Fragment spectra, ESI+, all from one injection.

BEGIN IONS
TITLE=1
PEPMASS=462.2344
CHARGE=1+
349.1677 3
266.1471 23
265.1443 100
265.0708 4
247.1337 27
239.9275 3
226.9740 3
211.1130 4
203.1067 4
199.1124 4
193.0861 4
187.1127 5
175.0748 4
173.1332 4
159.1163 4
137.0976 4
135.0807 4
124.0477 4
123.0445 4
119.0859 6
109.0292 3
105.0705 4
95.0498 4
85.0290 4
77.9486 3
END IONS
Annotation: Likely formula C21H32O10 ([M+NH4]+, ion C21H36NO10+). RT 172 s.
Candidates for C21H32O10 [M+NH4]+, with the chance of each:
0.42 dihydrophaseic acid 4-O-glucoside, CC(C=CC1(O)C2(C)COC1(C)CC(OC1OC(CO)C(O)C(O)C1O)C2)=CC(=O)O
0.11 CC1C2(OC3OC(CO)C(O)C(O)C3O)CC34CC(=O)OC3(CC(O)C4C)C1(C)CO2
0.47 not listed
Peak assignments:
95.0498 C6H7O+
105.0705 C8H9+
119.0859 C9H11+
135.0807 C9H11O+
187.1127 C13H15O+
247.1337 C15H19O3+
265.1443 C15H21O4+

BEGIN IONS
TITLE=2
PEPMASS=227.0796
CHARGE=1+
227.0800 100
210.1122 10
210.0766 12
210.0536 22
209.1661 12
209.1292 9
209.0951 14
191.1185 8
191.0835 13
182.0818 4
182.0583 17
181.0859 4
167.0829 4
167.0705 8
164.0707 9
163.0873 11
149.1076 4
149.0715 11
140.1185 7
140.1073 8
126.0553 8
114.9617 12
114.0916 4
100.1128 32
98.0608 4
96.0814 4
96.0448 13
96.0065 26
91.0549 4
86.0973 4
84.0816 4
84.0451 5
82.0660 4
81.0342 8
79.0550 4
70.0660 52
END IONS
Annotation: Ion formula C11H12N2NaO2+; adduct and structure open. Another ion of the same compound would help confirm this. RT 157 s.
Peak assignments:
70.0660 C4H8N+
79.0550 C6H7+
81.0342 C5H5O+
82.0660 C5H8N+
84.0451 C4H6NO+
84.0816 C5H10N+
91.0549 C7H7+
96.0065 C2H3NNaO2+
96.0448 C5H6NO+
96.0814 C6H10N+
98.0608 C5H8NO+
126.0553 C6H8NO2+
149.0715 C8H9N2O+ (C3H3NaO lost)
163.0873 C9H11N2O+ (C2HNaO lost)
164.0707 C9H10NO2+ (C2H2NNa lost)
167.0705 C10H10NNa+•
167.0829 C8H11N2O2+ (C3HNa lost)
182.0583 C10H9NNaO+ (CH3NO lost)
191.0835 C10H11N2O2+ (CHNa lost)
210.0536 C11H9NNaO2+ (NH3 lost)
210.0766 C11H11N2NaO+•
227.0800 C11H12N2NaO2+ precursor

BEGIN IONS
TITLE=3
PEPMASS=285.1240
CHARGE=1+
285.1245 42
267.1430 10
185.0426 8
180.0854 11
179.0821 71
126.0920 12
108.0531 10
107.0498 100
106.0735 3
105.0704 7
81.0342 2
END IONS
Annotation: Ion formula C16H17N2O3+; adduct and structure open. RT 174 s.
Peak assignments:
105.0704 C8H9+
107.0498 C7H7O+
126.0920 C7H12NO+
179.0821 C9H11N2O2+
285.1245 C16H17N2O3+ precursor

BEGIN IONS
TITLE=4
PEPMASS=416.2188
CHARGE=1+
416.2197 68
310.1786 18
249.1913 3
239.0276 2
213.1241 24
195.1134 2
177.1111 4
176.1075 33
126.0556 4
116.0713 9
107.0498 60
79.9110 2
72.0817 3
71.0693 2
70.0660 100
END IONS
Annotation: Likely formula C22H29N3O5 ([M+H]+, ion C22H30N3O5+). RT 180 s.
Candidates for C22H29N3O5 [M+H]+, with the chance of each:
0.09 O=C(O)C1CCCN1C(=O)C1CCCN1C(=O)C1CCCN1Cc1ccccc1O (in silico)
0.03 O=C(O)C1CCCN1C(=O)C1CCCN1C(=O)C1CCCN1Cc1ccc(O)cc1 (in silico)
0.88 not listed
Peak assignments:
70.0660 C4H8N+
107.0498 C7H7O+
116.0713 C5H10NO2+
176.1075 C11H14NO+
213.1241 C10H17N2O3+
310.1786 C15H24N3O4+
416.2197 C22H30N3O5+ precursor

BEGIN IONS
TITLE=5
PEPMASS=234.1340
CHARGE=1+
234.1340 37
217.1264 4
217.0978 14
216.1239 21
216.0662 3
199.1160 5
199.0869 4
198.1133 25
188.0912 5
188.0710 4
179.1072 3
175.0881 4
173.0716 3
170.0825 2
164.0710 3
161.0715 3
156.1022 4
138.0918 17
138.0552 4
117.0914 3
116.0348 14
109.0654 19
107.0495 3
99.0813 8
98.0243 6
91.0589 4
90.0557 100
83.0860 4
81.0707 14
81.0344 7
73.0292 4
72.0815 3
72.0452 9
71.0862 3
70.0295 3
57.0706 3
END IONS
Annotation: Likely formula C10H19NO5 ([M+H]+, ion C10H20NO5+). RT 171 s.
Candidates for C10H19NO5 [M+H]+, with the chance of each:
0.20 CC(O)C(C)(C)C(O)C(=O)NCCC(=O)O
0.10 CCC(C)(CO)C(O)C(=O)NCCC(=O)O (in silico)
0.03 CC(C)(CCO)C(O)C(=O)NCCC(=O)O
0.67 not listed
Peak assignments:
72.0452 C3H6NO+
81.0344 C5H5O+
81.0707 C6H9+
90.0557 C3H8NO2+
98.0243 C4H4NO2+
99.0813 C6H11O+
109.0654 C7H9O+
116.0348 C4H6NO3+
138.0918 C8H12NO+ (C2H8O4 lost)
198.1133 C10H16NO3+ (2 H2O lost)
216.1239 C10H18NO4+ (H2O lost)
234.1340 C10H20NO5+ precursor

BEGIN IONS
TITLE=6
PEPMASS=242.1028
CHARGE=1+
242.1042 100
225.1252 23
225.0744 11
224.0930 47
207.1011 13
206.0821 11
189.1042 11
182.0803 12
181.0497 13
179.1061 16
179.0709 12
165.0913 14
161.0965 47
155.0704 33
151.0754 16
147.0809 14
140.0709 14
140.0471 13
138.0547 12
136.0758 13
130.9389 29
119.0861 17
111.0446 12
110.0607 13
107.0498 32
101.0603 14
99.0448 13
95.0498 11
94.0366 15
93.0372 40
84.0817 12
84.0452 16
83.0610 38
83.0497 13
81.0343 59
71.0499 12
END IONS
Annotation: Ion formula C11H16NO5+; adduct and structure open. RT 154 s.
Peak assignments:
71.0499 C4H7O+
81.0343 C5H5O+
83.0497 C5H7O+
84.0452 C4H6NO+
84.0817 C5H10N+
95.0498 C6H7O+
99.0448 C5H7O2+
101.0603 C5H9O2+
107.0498 C7H7O+
110.0607 C6H8NO+
111.0446 C6H7O2+
119.0861 C9H11+
136.0758 C8H10NO+
138.0547 C7H8NO2+
140.0471 C7H8O3+•
140.0709 C7H10NO2+
147.0809 C10H11O+ (CH5NO4 lost)
151.0754 C9H11O2+ (C2H5NO3 lost)
155.0704 C8H11O3+ (C3H5NO2 lost)
165.0913 C10H13O2+ (CH3NO3 lost)
179.0709 C10H11O3+ (CH5NO2 lost)
181.0497 C9H9O4+ (C2H7NO lost)
206.0821 C11H12NO3+ (2 H2O lost)
224.0930 C11H14NO4+ (H2O lost)
242.1042 C11H16NO5+ precursor

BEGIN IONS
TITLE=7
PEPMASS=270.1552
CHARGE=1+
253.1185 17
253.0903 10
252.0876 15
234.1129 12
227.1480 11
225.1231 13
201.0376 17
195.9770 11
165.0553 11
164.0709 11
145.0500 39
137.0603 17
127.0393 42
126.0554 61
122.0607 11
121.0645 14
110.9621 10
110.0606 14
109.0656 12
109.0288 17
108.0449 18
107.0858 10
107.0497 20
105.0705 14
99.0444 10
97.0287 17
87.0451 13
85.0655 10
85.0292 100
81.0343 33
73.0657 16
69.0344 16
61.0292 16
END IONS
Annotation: Ion formula C10H24NO7+; adduct and structure open. RT 178 s.
Peak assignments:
61.0292 C2H5O2+
69.0344 C4H5O+
73.0657 C4H9O+
81.0343 C5H5O+
85.0292 C4H5O2+
85.0655 C5H9O+
87.0451 C4H7O2+
97.0287 C5H5O2+
99.0444 C5H7O2+
105.0705 C8H9+
107.0497 C7H7O+
107.0858 C8H11+
109.0288 C6H5O2+
109.0656 C7H9O+
121.0645 C8H9O+
127.0393 C6H7O3+
137.0603 C8H9O2+
145.0500 C6H9O4+

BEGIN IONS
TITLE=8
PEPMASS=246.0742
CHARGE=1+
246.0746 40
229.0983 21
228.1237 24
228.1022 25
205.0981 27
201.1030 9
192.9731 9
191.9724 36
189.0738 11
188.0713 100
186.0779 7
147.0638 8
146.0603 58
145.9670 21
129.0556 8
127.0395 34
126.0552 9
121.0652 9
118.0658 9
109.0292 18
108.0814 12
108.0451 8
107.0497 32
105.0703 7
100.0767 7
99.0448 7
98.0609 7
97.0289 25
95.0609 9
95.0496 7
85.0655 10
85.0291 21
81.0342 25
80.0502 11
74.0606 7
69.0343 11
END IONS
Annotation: Ion formula C11H13NNaO4+; adduct and structure open. Another ion of the same compound would help confirm this. RT 166 s.
Peak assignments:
69.0343 C4H5O+
74.0606 C3H8NO+
80.0502 C5H6N+
81.0342 C5H5O+
85.0291 C4H5O2+
85.0655 C5H9O+
95.0496 C6H7O+
97.0289 C5H5O2+
98.0609 C5H8NO+
99.0448 C5H7O2+
100.0767 C5H10NO+
105.0703 C8H9+
107.0497 C7H7O+
108.0451 C6H6NO+
108.0814 C7H10N+
109.0292 C6H5O2+
118.0658 C8H8N+
121.0652 C8H9O+
126.0552 C6H8NO2+
127.0395 C6H7O3+
129.0556 C6H9O3+
146.0603 C9H8NO+
186.0779 C8H12NO4+ (C3HNa lost)
188.0713 C11H10NO2+ (H3NaO2 lost)
246.0746 C11H13NNaO4+ precursor

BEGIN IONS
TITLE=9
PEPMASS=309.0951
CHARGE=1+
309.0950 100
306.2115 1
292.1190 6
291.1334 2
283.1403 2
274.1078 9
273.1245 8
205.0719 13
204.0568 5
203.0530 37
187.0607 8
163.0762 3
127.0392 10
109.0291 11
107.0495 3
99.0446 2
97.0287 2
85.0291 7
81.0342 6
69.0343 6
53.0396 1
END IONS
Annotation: Likely formula C13H18O7 ([M+Na]+, ion C13H18NaO7+). RT 179 s.
Peak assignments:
69.0343 C4H5O+
81.0342 C5H5O+
85.0291 C4H5O2+
97.0287 C5H5O2+
99.0446 C5H7O2+
107.0495 C7H7O+
109.0291 C6H5O2+
127.0392 C6H7O3+
163.0762 C10H11O2+
187.0607 C8H11O5+
203.0530 C6H12NaO6+
205.0719 C8H13O6+
309.0950 C13H18NaO7+ precursor

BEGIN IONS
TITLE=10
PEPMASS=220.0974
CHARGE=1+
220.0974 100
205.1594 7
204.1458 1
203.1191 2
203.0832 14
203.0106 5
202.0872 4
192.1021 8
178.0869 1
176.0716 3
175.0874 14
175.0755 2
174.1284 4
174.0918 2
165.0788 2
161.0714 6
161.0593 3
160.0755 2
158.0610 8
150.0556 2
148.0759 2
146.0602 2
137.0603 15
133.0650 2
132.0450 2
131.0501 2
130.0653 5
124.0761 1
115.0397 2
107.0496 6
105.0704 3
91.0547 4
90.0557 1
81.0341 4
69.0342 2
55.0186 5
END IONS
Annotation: Ion formula C12H14NO3+; adduct and structure open. RT 163 s.
Peak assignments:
55.0186 C3H3O+
69.0342 C4H5O+
81.0341 C5H5O+
90.0557 C3H8NO2+
91.0547 C7H7+
105.0704 C8H9+
107.0496 C7H7O+
115.0397 C5H7O3+
124.0761 C7H10NO+ (C5H4O2 lost)
130.0653 C9H8N+ (C3H6O3 lost)
131.0501 C9H7O+ (C3H7NO2 lost)
132.0450 C8H6NO+ (C4H8O2 lost)
133.0650 C9H9O+ (C3H5NO2 lost)
137.0603 C8H9O2+ (C4H5NO lost)
146.0602 C9H8NO+ (C3H6O2 lost)
148.0759 C9H10NO+ (C3H4O2 lost)
150.0556 C8H8NO2+ (C4H6O lost)
158.0610 C10H8NO+ (C2H6O2 lost)
165.0788 C9H11NO2+•
174.0918 C11H12NO+ (CH2O2 lost)
175.0755 C11H11O2+ (CH3NO lost)
176.0716 C10H10NO2+ (C2H4O lost)
178.0869 C10H12NO2+ (C2H2O lost)
192.1021 C11H14NO2+ (CO lost)
202.0872 C12H12NO2+ (H2O lost)
220.0974 C12H14NO3+ precursor

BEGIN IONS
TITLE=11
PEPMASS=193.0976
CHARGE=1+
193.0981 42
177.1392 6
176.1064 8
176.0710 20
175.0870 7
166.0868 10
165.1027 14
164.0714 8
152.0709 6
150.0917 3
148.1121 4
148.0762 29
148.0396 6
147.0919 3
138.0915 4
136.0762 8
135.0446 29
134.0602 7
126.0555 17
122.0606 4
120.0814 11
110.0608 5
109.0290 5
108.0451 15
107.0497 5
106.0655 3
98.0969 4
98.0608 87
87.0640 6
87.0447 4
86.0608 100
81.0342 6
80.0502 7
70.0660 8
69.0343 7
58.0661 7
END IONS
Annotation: Ion formula C10H13N2O2+; adduct and structure open. RT 189 s.
Peak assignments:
58.0661 C3H8N+
69.0343 C4H5O+
70.0660 C4H8N+
80.0502 C5H6N+
81.0342 C5H5O+
86.0608 C4H8NO+
98.0608 C5H8NO+ (C5H5NO lost)
107.0497 C7H7O+ (C3H6N2O lost)
108.0451 C6H6NO+ (C4H7NO lost)
109.0290 C6H5O2+ (C4H8N2 lost)
110.0608 C6H8NO+ (C4H5NO lost)
120.0814 C8H10N+ (C2H3NO2 lost)
126.0555 C6H8NO2+ (C4H5N lost)
134.0602 C8H8NO+ (C2H5NO lost)
135.0446 C8H7O2+ (C2H6N2 lost)
136.0762 C8H10NO+ (C2H3NO lost)
138.0915 C8H12NO+ (C2HNO lost)
148.0396 C8H6NO2+ (C2H7N lost)
148.0762 C9H10NO+ (CH3NO lost)
152.0709 C8H10NO2+ (C2H3N lost)
164.0714 C9H10NO2+ (CH3N lost)
165.1027 C9H13N2O+ (CO lost)
166.0868 C9H12NO2+ (HCN lost)
175.0870 C10H11N2O+ (H2O lost)
176.0710 C10H10NO2+ (NH3 lost)
193.0981 C10H13N2O2+ precursor

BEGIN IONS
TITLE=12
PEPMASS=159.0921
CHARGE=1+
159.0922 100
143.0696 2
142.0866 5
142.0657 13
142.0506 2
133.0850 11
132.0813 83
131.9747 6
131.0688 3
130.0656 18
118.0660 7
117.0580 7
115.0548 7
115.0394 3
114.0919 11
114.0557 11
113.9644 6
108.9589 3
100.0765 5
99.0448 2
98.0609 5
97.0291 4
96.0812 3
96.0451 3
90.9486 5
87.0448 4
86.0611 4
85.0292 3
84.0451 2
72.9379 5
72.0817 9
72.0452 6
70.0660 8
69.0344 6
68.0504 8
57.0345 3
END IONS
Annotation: Likely formula C10H10N2 ([M+H]+, ion C10H11N2+). RT 157 s.
Candidates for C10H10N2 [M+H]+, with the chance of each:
0.34 1,5-Naphthalenediamine, Nc1cccc2c(N)cccc12
0.66 not listed
Peak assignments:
68.0504 C4H6N+ (C6H5N lost)
70.0660 C4H8N+ (C6H3N lost)
115.0548 C9H7+ (CH4N2 lost)
118.0660 C8H8N+ (C2H3N lost)
130.0656 C9H8N+ (CH3N lost)
132.0813 C9H10N+ (HCN lost)
142.0657 C10H8N+ (NH3 lost)
159.0922 C10H11N2+ precursor

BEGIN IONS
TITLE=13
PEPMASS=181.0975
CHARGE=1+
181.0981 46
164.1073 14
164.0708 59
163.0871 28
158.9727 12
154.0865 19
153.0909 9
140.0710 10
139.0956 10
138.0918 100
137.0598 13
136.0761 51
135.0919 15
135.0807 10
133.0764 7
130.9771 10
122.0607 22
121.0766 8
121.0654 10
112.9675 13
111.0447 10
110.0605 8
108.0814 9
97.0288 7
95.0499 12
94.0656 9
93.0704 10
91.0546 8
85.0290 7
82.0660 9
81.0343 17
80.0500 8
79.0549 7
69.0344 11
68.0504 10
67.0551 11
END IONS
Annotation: Ion formula C9H13N2O2+; adduct and structure open. RT 183 s.
Peak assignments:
67.0551 C5H7+
68.0504 C4H6N+
69.0344 C4H5O+
79.0549 C6H7+
80.0500 C5H6N+
81.0343 C5H5O+
82.0660 C5H8N+ (C4H5NO2 lost)
85.0290 C4H5O2+ (C5H8N2 lost)
91.0546 C7H7+ (C2H6N2O2 lost)
93.0704 C7H9+ (C2H4N2O2 lost)
94.0656 C6H8N+ (C3H5NO2 lost)
95.0499 C6H7O+ (C3H6N2O lost)
97.0288 C5H5O2+ (C4H8N2 lost)
108.0814 C7H10N+ (C2H3NO2 lost)
110.0605 C6H8NO+ (C3H5NO lost)
111.0447 C6H7O2+ (C3H6N2 lost)
121.0654 C8H9O+ (CH4N2O lost)
121.0766 C7H9N2+ (C2H4O2 lost)
122.0607 C7H8NO+ (C2H5NO lost)
133.0764 C8H9N2+ (CH4O2 lost)
135.0919 C8H11N2+ (CH2O2 lost)
136.0761 C8H10NO+ (CH3NO lost)
137.0598 C8H9O2+ (CH4N2 lost)
138.0918 C8H12NO+ (HNCO lost)
140.0710 C7H10NO2+ (C2H3N lost)
154.0865 C8H12NO2+ (HCN lost)
163.0871 C9H11N2O+ (H2O lost)
164.0708 C9H10NO2+ (NH3 lost)
181.0981 C9H13N2O2+ precursor

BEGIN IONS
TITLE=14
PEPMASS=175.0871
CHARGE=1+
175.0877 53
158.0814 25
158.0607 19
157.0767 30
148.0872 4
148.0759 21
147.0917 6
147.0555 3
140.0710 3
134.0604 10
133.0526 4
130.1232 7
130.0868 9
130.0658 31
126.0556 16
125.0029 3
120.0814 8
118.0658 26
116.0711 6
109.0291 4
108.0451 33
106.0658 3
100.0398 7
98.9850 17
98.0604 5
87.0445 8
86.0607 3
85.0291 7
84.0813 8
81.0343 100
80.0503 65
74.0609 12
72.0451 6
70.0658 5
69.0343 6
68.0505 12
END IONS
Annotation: Ion formula C10H11N2O+; adduct and structure open. RT 182 s.
Peak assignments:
68.0505 C4H6N+
69.0343 C4H5O+
70.0658 C4H8N+
72.0451 C3H6NO+
80.0503 C5H6N+ (C5H5NO lost)
81.0343 C5H5O+ (C5H6N2 lost)
98.0604 C5H8NO+ (C5H3N lost)
108.0451 C6H6NO+ (C4H5N lost)
118.0658 C8H8N+ (C2H3NO lost)
120.0814 C8H10N+ (C2HNO lost)
130.0658 C9H8N+ (CH3NO lost)
134.0604 C8H8NO+ (C2H3N lost)
147.0917 C9H11N2+ (CO lost)
148.0759 C9H10NO+ (HCN lost)
157.0767 C10H9N2+ (H2O lost)
158.0607 C10H8NO+ (NH3 lost)
175.0877 C10H11N2O+ precursor

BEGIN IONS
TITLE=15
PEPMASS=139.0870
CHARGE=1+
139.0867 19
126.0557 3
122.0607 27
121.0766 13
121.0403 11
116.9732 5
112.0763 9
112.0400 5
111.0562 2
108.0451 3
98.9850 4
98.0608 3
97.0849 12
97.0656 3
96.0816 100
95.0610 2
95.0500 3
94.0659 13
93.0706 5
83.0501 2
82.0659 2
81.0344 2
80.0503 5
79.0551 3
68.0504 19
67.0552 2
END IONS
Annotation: Ion formula C7H11N2O+; adduct and structure open. RT 181 s.
Peak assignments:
68.0504 C4H6N+ (C3H5NO lost)
80.0503 C5H6N+ (C2H5NO lost)
94.0659 C6H8N+ (CH3NO lost)
96.0816 C6H10N+ (HNCO lost)
112.0763 C6H10NO+ (HCN lost)
121.0766 C7H9N2+ (H2O lost)
122.0607 C7H8NO+ (NH3 lost)
139.0867 C7H11N2O+ precursor

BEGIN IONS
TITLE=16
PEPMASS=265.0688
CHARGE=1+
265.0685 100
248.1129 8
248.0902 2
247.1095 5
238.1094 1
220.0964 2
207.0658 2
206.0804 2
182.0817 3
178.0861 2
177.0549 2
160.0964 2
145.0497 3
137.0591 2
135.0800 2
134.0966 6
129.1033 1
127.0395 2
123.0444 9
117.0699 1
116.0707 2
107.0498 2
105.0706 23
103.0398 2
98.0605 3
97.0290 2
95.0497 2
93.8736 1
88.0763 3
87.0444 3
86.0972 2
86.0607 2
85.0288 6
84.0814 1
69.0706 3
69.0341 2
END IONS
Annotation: Likely formula C11H14O6 ([M+Na]+, ion C11H14NaO6+). Class: Organooxygen compounds. Another ion of the same compound would help confirm this. RT 164 s.
Peak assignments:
69.0341 C4H5O+
69.0706 C5H9+
85.0288 C4H5O2+
87.0444 C4H7O2+
95.0497 C6H7O+
97.0290 C5H5O2+
103.0398 C4H7O3+
105.0706 C8H9+
107.0498 C7H7O+
117.0699 C9H9+
123.0444 C7H7O2+
127.0395 C6H7O3+
145.0497 C6H9O4+
177.0549 C10H9O3+ (CH5NaO3 lost)
207.0658 C11H11O4+ (H3NaO2 lost)
265.0685 C11H14NaO6+ precursor

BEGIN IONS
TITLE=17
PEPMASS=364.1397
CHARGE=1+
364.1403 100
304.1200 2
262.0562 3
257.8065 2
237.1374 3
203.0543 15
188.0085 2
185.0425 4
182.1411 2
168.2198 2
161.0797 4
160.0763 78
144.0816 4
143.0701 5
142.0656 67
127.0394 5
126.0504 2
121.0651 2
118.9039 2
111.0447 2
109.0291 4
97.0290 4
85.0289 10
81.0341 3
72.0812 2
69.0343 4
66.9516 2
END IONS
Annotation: Likely formula C18H21NO7 ([M+H]+, ion C18H22NO7+). RT 160 s.
Candidates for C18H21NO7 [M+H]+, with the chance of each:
0.08 CC(=O)OCC1OC(OCc2cnc3ccccc3c2)C(O)C(O)C1O (in silico)
0.03 CC(=O)OCC1OC(OCc2ccc3cccnc3c2)C(O)C(O)C1O (in silico)
0.89 not listed
Peak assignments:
69.0343 C4H5O+
85.0289 C4H5O2+
97.0290 C5H5O2+
109.0291 C6H5O2+
127.0394 C6H7O3+
142.0656 C10H8N+
144.0816 C10H10N+
160.0763 C10H10NO+
364.1403 C18H22NO7+ precursor

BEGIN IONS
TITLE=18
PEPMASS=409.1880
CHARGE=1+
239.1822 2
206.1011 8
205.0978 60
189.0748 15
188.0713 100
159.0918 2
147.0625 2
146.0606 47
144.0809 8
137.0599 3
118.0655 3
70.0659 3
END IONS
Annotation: Ion formula C22H25N4O4+; adduct and structure open. Class: Indoles and derivatives. RT 158 s.
Peak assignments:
144.0809 C10H10N+
146.0606 C9H8NO+
188.0713 C11H10NO2+
205.0978 C11H13N2O2+

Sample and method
Sample origin: Cyrtopodium glutiniferum
Mass spectrometer: Q Exactive Plus
Study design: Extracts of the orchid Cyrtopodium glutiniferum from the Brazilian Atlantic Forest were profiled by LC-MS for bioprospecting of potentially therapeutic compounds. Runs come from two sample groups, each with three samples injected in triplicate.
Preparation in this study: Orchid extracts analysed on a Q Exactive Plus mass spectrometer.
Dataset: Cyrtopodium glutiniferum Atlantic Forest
